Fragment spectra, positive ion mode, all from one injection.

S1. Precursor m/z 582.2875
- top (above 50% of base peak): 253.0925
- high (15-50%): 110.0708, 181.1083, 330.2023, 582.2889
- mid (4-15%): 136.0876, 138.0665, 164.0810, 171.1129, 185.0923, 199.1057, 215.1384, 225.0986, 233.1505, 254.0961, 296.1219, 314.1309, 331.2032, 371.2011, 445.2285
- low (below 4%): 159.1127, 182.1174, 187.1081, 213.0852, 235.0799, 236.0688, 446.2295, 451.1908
C25H40N7O9+; most likely C25H39N7O9 as [M+H]+. No structure assigned. Class: Polypeptides. Estimated probability 0.98. Observed at 145 s.

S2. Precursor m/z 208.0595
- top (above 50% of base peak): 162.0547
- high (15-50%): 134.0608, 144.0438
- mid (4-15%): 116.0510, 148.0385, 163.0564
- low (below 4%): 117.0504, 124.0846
C10H10NO4+; most likely C10H9NO4 as [M+H]+. No structure assigned. Class: Indoles and derivatives. Estimated probability 1.00. Observed at 101 s.
Chance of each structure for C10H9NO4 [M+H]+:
- 2-(7-hydroxy-2-oxo-1,3-dihydroindol-3-yl)acetic acid, O=C(O)CC1C(=O)Nc2c(O)cccc21: 14%
- 2-(6-hydroxy-2-oxo-1,3-dihydroindol-3-yl)acetic acid, O=C(O)CC1C(=O)Nc2cc(O)ccc21: 5%
- 2-(5-hydroxy-2-oxo-1,3-dihydroindol-3-yl)acetic acid, O=C(O)CC1C(=O)Nc2ccc(O)cc21 (in silico): 3%
- other: 78%

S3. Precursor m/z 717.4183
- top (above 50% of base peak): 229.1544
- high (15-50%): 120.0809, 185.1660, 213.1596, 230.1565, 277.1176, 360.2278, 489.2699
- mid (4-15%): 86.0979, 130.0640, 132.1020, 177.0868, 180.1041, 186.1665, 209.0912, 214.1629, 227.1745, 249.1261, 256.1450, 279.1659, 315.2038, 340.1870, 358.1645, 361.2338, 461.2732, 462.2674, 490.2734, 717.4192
C36H57N6O9+; most likely C36H56N6O9 as [M+H]+. No structure assigned. Estimated probability 0.98. Observed at 241 s.

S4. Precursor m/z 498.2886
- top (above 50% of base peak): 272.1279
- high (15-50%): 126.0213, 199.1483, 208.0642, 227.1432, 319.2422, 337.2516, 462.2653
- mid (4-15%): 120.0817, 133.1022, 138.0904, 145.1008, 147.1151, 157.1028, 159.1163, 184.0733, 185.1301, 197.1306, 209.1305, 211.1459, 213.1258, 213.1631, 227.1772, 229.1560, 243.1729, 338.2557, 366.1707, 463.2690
Composition C26H44NO6S+; not identified further. Class: Steroids and steroid derivatives. Estimated probability 0.95. Observed at 236 s.

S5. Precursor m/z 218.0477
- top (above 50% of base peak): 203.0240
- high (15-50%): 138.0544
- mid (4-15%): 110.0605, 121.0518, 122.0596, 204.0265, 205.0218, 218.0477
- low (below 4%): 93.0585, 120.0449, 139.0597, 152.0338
C8H12NO4S+; most likely C8H11NO4S as [M+H]+. No structure assigned. Estimated probability 0.99. Observed at 18 s.
Chance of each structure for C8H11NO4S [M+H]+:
- 4-amino-5-methoxy-2-methylbenzenesulfonic acid, COc1cc(S(=O)(=O)O)c(C)cc1N: 28%
- 4-methoxy-3-(methylamino)benzenesulfonic acid, CNc1cc(S(=O)(=O)O)ccc1OC: 8%
- other: 64%

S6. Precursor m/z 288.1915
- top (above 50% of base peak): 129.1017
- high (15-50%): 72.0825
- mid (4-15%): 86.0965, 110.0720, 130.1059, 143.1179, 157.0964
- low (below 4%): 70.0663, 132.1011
C13H26N3O4+; most likely C13H25N3O4 as [M+H]+. No structure assigned. Class: Carboxylic acids and derivatives. Estimated probability 0.99. Observed at 148 s.
Chance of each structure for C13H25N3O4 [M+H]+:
- Gly-Val-Leu, CC(C)CC(NC(=O)C(NC(=O)CN)C(C)C)C(=O)O: 32%
- Gly-Val-Ile, CCC(C)C(NC(=O)C(NC(=O)CN)C(C)C)C(=O)O: 7%
- other: 61%

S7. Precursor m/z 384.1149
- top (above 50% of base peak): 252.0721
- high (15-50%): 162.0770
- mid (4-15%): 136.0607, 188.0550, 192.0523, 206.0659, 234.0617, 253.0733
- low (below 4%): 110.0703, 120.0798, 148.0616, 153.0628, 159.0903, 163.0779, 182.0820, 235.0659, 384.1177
[M+H]+ of S-N6-succinyladenosine (C14H17N5O8); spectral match. O=C(O)CC(Nc1ncnc2c1ncn2C1OC(CO)C(O)C1O)C(=O)O. Class: Nucleosides, nucleotides, and analogues > Purine nucleosides. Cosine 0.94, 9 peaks. Observed at 44 s.

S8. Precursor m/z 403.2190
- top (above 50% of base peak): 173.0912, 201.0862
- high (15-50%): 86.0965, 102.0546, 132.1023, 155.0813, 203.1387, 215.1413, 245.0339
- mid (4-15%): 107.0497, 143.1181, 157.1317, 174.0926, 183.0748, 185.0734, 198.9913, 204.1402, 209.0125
C17H31N4O7+; most likely C17H30N4O7 as [M+H]+. No structure assigned. Class: Polypeptides. Estimated probability 0.97. Observed at 92 s.

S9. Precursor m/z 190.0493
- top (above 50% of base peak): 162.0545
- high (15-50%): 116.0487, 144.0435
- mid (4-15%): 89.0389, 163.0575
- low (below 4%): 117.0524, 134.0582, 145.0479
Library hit: Kynurenic acid; C10H7NO3; [M+H]+; c1cccc2c(O)cc(C(=O)O)nc12. Could also be 1-oxo-1,2-dihydroisoquinoline-3-carboxylic acid (O=C(O)c1cc2ccccc2c(=O)[nH]1). Belongs to Organoheterocyclic compounds / Quinolines and derivatives. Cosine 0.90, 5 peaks. Observed at 81 s.

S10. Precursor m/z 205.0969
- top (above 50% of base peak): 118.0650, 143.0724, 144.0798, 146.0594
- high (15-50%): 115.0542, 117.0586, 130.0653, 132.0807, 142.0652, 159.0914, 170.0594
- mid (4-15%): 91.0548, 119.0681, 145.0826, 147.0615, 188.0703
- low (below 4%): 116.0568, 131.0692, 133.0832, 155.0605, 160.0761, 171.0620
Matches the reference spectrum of Tryptophan. Formula C11H12N2O2, ion [M+H]+, structure NC(Cc1c[nH]c2ccccc12)C(=O)O. (Organoheterocyclic compounds / Indoles and derivatives). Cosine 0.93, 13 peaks. Observed at 58 s.

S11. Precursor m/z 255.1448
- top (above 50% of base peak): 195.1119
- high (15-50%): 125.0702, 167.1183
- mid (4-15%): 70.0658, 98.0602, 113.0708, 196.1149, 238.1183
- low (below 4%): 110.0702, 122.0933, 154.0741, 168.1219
Composition C11H19N4O3+; not identified further. Estimated probability 0.99. Observed at 32 s.
Chance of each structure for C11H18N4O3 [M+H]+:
- NC(O)=NCCCC1NC(=O)C2CCCN2C1=O (in silico): 12%
- other: 88%

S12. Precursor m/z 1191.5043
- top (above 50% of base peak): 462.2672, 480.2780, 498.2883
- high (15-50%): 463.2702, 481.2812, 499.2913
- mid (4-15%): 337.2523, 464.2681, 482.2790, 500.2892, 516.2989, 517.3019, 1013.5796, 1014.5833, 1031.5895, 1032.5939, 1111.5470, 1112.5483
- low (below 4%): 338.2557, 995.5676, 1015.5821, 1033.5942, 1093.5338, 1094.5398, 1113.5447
No confident match or formula. Observed at 227 s.

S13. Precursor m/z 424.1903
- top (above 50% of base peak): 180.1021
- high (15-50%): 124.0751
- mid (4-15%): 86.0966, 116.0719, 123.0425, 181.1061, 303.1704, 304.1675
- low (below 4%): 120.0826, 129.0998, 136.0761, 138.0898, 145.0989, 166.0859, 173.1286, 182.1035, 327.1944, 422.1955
No annotation. Observed at 214 s.

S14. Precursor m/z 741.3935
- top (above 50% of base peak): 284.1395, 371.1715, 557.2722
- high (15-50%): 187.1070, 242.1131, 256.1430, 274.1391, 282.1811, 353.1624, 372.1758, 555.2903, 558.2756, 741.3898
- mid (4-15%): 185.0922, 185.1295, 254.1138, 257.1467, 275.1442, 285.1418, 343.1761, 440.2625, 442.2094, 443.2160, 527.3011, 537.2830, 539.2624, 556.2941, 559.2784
C36H53N8O9+; most likely C36H52N8O9 as [M+H]+. No structure assigned. Class: Polypeptides. Estimated probability 0.95. Observed at 220 s.
Chance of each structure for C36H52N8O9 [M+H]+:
- CCC(C)C(NC(=O)C(C)N)C(=O)N1CCCC1C(=O)NC(Cc1c[nH]c2ccccc12)C(=O)NC(CO)C(=O)N1CCCC1C(=O)NC(C)C(=O)O (in silico): 12%
- other: 88%

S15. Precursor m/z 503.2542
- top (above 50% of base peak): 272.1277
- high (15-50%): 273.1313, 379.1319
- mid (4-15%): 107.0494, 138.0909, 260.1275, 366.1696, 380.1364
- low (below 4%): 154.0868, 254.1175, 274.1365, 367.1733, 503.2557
Unassigned. Observed at 236 s.

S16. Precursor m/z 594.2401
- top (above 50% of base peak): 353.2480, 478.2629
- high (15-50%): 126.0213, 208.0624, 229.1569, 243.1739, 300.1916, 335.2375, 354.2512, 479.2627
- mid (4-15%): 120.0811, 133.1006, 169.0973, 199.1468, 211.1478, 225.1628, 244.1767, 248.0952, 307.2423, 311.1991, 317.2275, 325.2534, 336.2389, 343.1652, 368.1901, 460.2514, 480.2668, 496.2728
C26H44NO10S2+; most likely C26H43NO10S2 as [M+H]+. No structure assigned. Class: Steroids and steroid derivatives. Estimated probability 0.91. Observed at 221 s.
Chance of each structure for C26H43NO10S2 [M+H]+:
- CC(CCC(=O)NCCS(=O)(=O)O)C1CCC2C3C(=O)CC4CC(OS(=O)(=O)O)CCC4(C)C3CC(O)C12C (in silico): 7%
- CC(CCC(=O)NCCS(=O)(=O)O)C1CCC2C3C(OS(=O)(=O)O)CC4CC(=O)CCC4(C)C3CC(O)C12C (in silico): 5%
- other: 88%

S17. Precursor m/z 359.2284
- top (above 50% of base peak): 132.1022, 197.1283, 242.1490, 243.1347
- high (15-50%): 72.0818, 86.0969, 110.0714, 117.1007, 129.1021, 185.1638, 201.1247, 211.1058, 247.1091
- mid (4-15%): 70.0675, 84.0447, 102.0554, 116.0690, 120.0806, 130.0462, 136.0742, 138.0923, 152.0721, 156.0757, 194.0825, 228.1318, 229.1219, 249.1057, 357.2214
C16H31N4O5+; most likely C16H30N4O5 as [M+H]+. No structure assigned. Estimated probability 0.97. Observed at 161 s.
Chance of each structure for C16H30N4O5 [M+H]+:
- Val-Gln-Leu, CC(C)CC(NC(=O)C(CCC(N)=O)NC(=O)C(N)C(C)C)C(=O)O: 12%
- Val-Gln-Ile, CCC(C)C(NC(=O)C(CCC(N)=O)NC(=O)C(N)C(C)C)C(=O)O: 6%
- other: 82%

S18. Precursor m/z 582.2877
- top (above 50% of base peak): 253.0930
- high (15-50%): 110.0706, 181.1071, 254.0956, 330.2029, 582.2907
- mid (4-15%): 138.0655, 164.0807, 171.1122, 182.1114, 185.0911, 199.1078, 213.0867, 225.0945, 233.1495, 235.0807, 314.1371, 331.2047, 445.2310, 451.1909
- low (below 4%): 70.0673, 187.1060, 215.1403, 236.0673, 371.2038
C25H40N7O9+; most likely C25H39N7O9 as [M+H]+. No structure assigned. Class: Polypeptides. Estimated probability 0.99. Observed at 141 s.

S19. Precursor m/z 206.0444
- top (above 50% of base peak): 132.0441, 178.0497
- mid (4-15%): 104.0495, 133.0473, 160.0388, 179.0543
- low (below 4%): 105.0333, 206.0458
Putatively xanthurenic acid (C10H7NO4, [M+H]+): c1(C(=O)O)cc(O)c2cccc(O)c2n1. Belongs to Organoheterocyclic compounds / Quinolines and derivatives. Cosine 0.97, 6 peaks. Observed at 64 s.

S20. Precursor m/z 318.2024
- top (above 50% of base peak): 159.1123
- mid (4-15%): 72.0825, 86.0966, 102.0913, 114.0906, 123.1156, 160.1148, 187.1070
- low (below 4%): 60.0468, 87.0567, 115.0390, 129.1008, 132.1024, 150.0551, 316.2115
C14H28N3O5+; most likely C14H27N3O5 as [M+H]+. No structure assigned. Class: Carboxylic acids and derivatives. Estimated probability 0.97. Observed at 145 s.
Chance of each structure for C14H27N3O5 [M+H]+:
- Ser-Val-Leu, CC(C)CC(NC(=O)C(NC(=O)C(N)CO)C(C)C)C(=O)O: 15%
- Ser-Val-Ile, CCC(C)C(NC(=O)C(NC(=O)C(N)CO)C(C)C)C(=O)O: 12%
- other: 73%

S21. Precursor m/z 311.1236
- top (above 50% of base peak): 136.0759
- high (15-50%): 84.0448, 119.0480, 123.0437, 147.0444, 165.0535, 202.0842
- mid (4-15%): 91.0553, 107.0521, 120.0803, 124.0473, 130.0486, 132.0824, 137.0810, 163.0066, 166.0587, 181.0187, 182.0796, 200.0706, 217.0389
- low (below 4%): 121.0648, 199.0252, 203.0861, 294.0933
[M+H]+, C14H18N2O6, NC(CCC(=O)NC(Cc1ccc(O)cc1)C(=O)O)C(=O)O, Glutamyltyrosine [level 2]. Belongs to Organic acids and derivatives / Carboxylic acids and derivatives. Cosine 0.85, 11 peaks. Observed at 35 s.

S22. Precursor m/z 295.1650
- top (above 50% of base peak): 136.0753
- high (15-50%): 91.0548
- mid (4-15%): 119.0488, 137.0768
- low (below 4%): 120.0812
[M+H]+ of C15H22N2O4: H-Tyr-Leu-OH, CC(C)CC(NC(=O)C(N)Cc1ccc(O)cc1)C(=O)O, or an isomer much like it. Class: Carboxylic acids and derivatives. Estimated probability 0.95. Observed at 132 s.
Chance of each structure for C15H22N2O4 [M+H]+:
- H-Tyr-Leu-OH, CC(C)CC(NC(=O)C(N)Cc1ccc(O)cc1)C(=O)O: 41%
- H-Tyr-Ile-OH, CCC(C)C(NC(=O)C(N)Cc1ccc(O)cc1)C(=O)O: 9%
- other: 50%

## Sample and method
Organism: Mus musculus
Instrument: impact
Study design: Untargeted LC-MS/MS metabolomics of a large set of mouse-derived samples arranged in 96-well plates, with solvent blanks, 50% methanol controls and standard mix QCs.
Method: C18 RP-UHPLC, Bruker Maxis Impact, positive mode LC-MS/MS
Tags: GNPS, Metabolomics, mus musculus
